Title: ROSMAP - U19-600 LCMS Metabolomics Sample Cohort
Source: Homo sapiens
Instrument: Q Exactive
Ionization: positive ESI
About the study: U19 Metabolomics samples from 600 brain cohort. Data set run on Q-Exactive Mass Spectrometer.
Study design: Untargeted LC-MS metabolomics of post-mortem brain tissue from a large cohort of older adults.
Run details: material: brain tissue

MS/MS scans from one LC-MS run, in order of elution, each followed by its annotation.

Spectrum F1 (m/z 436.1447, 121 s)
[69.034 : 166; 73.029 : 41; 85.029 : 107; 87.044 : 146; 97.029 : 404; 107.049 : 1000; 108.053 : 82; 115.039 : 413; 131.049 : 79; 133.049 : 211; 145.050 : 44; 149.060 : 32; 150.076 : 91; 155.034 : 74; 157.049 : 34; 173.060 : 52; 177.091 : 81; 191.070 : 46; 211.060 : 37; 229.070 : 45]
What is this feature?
Assigned ions: 115.039 C5H7O3+, 107.049 C7H7O+, 97.029 C5H5O2+. Composition C17H26NO12+; not identified further.

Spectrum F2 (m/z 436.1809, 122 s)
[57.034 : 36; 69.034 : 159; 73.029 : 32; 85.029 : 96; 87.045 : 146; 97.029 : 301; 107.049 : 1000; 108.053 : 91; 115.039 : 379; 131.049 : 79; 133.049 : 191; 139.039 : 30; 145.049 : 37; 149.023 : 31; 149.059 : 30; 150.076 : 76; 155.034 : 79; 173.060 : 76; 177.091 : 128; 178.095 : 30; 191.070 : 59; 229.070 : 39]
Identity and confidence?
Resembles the [M+NH4]+ spectrum of a known compound (CC(CCc1ccc(O)cc1)OC1OC(COC2OCC(O)(CO)C2O)C(O)C(O)C1O, m/z 478.2283); the precursor differs by -C3H6. (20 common, 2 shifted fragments) Likely C18H26O11, observed as [M+NH4]+. The link is tentative.

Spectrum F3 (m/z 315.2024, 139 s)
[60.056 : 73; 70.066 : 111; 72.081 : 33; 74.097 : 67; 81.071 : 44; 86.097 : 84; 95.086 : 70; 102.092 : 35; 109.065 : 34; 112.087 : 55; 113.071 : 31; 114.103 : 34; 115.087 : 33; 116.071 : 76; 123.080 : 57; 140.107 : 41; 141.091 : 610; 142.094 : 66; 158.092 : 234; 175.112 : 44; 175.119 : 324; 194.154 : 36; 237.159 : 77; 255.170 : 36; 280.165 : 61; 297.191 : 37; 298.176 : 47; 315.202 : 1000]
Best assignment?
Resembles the [M+H]+ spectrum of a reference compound (CCCC=CC(=O)NC(CCCNC(=N)N)C(=O)O, m/z 271.1765); the precursor differs by +C2H4O. 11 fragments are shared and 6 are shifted. So [M+H]+ of C14H26N4O4. The formula is firmer than the structure.

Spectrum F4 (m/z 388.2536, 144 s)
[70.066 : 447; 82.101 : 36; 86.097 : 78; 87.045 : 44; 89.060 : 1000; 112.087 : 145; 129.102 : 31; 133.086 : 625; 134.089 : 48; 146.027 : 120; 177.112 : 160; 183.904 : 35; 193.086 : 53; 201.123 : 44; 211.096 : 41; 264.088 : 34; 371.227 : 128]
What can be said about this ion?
Composition C16H38NO9+; not identified further. Class: Organooxygen compounds.

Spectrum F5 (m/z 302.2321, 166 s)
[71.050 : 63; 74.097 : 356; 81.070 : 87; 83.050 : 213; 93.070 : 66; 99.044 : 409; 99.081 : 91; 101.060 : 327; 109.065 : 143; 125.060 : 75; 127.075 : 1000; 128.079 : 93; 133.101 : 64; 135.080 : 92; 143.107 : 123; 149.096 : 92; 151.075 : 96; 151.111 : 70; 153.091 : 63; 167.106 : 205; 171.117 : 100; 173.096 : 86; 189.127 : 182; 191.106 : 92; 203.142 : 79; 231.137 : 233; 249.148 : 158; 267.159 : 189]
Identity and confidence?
Composition C16H32NO4+; not identified further.
